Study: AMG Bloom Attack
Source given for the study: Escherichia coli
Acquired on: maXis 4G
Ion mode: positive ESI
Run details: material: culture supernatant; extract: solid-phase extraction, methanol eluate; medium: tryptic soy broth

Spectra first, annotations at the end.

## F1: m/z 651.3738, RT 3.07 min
244.130 / 100 C10H18N3O4+ | 309.181 / 15 | 147.076 / 11 C5H11N2O3+ | 245.131 / 11 | 408.250 / 8 | 310.184 / 4 | 215.138 / 4 | 440.248 / 3 | 86.095 / 3 | 229.158 / 3
## F2: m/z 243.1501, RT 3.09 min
243.150 / 100 C15H19N2O+ (precursor) | 134.083 / 18 | 225.139 / 15 C15H17N2+ (loss of H2O) | 122.085 / 11 | 121.076 / 11 C7H9N2+ (loss of C8H10O) | 120.080 / 8 C8H10N+ (loss of C7H9NO) | 213.139 / 7 C14H17N2+ (loss of CH2O) | 123.093 / 6 C7H11N2+ (loss of C8H8O) | 143.078 / 6 | 200.133 / 5 |
98.061 / 5 C5H8NO+ (loss of C10H11N) | 152.094 / 3 | 198.052 / 3 | 156.081 / 3 C11H10N+ (loss of C4H9NO) | 103.059 / 3 | 144.072 / 3 | 172.020 / 3 | 105.065 / 3 | 153.067 / 3 | 211.100 / 3 |
155.059 / 3 C10H7N2+ (loss of C5H12O) | 213.107 / 3
## F3: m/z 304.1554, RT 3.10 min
230.082 / 100 C13H12NO3+ (loss of C4H10O) | 304.158 / 38 C17H22NO4+ (precursor) | 286.147 / 38 C17H20NO3+ (loss of H2O) | 234.150 / 30 C14H20NO2+ (loss of C3H2O2) | 188.144 / 16 C13H18N+ (loss of C4H4O4) | 258.151 / 11 C16H20NO2+ (loss of CH2O2) | 171.073 / 7 | 231.085 / 7 | 119.072 / 6 | 287.147 / 6 |
129.067 / 6 | 158.099 / 5 | 192.102 / 5 C11H14NO2+ (loss of C6H8O2) | 147.081 / 5 C10H11O+ (loss of C7H11NO3) | 105.067 / 5 | 117.071 / 5 C9H9+ (loss of C8H13NO4) | 235.154 / 5 | 259.149 / 4 | 132.073 / 4 | 172.072 / 4 |
277.202 / 4 | 189.079 / 4
## F4: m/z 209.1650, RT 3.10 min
209.166 / 100 C12H21N2O+ (precursor) | 191.156 / 28 C12H19N2+ (loss of H2O) | 153.102 / 27 C8H13N2O+ (loss of C4H8) | 98.060 / 19 C5H8NO+ (loss of C7H13N) | 135.091 / 17 C8H11N2+ (loss of C4H10O) | 115.111 / 14 C7H15O+ (loss of C5H6N2) | 121.075 / 8 C7H9N2+ (loss of C5H12O) | 188.074 / 6 | 86.096 / 6 C5H12N+ (loss of C7H9NO) | 155.153 / 6 C9H19N2+ (loss of C3H2O) |
179.156 / 5 | 134.084 / 5 | 122.089 / 5 | 123.092 / 4 C7H11N2+ (loss of C5H10O) | 154.102 / 4 | 194.130 / 4 | 164.138 / 4 | 162.108 / 4 | 138.128 / 4 C9H16N+ (loss of C3H5NO) | 133.084 / 4 |
167.062 / 3 | 145.089 / 3
## F5: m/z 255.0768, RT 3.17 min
227.082 / 100 C13H11N2O2+ (loss of CO) | 255.077 / 98 C14H11N2O3+ (precursor) | 181.077 / 63 C12H9N2+ (loss of C2H2O3) | 209.071 / 25 C13H9N2O+ (loss of CH2O2) | 154.065 / 16 C11H8N+ (loss of C3H3NO3) | 237.067 / 16 C14H9N2O2+ (loss of H2O) | 182.076 / 9 | 228.086 / 7 | 210.075 / 6 | 153.057 / 4 |
155.067 / 3
## F6: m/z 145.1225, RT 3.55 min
145.121 / 100 C8H17O2+ (precursor) | 89.060 / 62 | 103.076 / 31 C5H11O2+ (loss of C3H6) | 83.048 / 21 C5H7O+ (loss of C3H10O) | 122.018 / 15 | 125.087 / 15 | 97.101 / 12 C7H13+ (loss of CH4O2) | 109.103 / 10 | 84.961 / 9 | 131.043 / 8 |
127.018 / 8 | 75.026 / 8 | 121.966 / 7 | 75.045 / 7 C3H7O2+ (loss of C5H10) | 97.086 / 7 | 106.003 / 7 | 127.089 / 7 | 142.012 / 6 | 76.050 / 6 | 81.066 / 5 |
121.083 / 5 | 87.042 / 4
## F7: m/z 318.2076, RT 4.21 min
120.081 / 100 C8H10N+ (loss of C11H18O3) | 166.085 / 59 C9H12NO2+ (loss of C10H16O) | 166.139 / 13 | 289.111 / 12 | 176.140 / 11 | 181.972 / 11 | 199.115 / 10 | 104.061 / 9 | 135.107 / 9 | 95.089 / 9 |
128.046 / 9 | 121.087 / 8 | 185.042 / 8 | 150.050 / 7 | 113.062 / 7 | 238.045 / 7 | 245.085 / 6 | 212.104 / 6 | 214.085 / 6 | 296.170 / 6 |
158.940 / 6 | 316.317 / 6
## F8: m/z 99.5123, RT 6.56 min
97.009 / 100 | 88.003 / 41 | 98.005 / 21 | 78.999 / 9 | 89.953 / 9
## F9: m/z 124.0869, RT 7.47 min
124.086 / 100 C6H10N3+ (precursor) | 83.060 / 5 C4H7N2+ (loss of C2H3N) | 106.070 / 4 | 116.971 / 1 | 84.057 / 1 C3H6N3+ (loss of C3H4)

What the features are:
F1 (651.3738): Ion C31H51N6O9+, likely [M+H]+ of C31H50N6O9; structure open. Confidence 0.91.
F2 (243.1501): Ion C15H19N2O+, likely [M+H]+ of C15H18N2O; structure open.
F3 (304.1554): Ion C17H22NO4+, likely [M+H]+ of C17H21NO4; structure open. Confidence 0.83.
F4 (209.1650): Ion C12H21N2O+, likely [M+H]+ of C12H20N2O; structure open. Confidence 0.82.
Chance of each structure for C12H20N2O [M+H]+: 10% 1-(4-aminophenyl)-2-(butan-2-ylamino)ethanol, CCC(C)NCC(O)c1ccc(N)cc1 | 90% other
F5 (255.0768): Ion formula C14H11N2O3+; adduct and structure open.
F6 (145.1225): Ion C8H17O2+, likely [M+H]+ of C8H16O2; structure open. Confidence 0.91.
Chance of each structure for C8H16O2 [M+H]+: 38% octanoate, CCCCCCCC(=O)O | 13% Hexyl acetate, CCCCCCOC(C)=O | 8% Methyl heptanoate, CCCCCCC(=O)OC | 41% other
F7 (318.2076): Ion formula C19H28NO3+; adduct and structure open. Confidence 0.98.
F8 (99.5123): No annotation.
F9 (124.0869): Ion formula C6H10N3+; adduct and structure open.
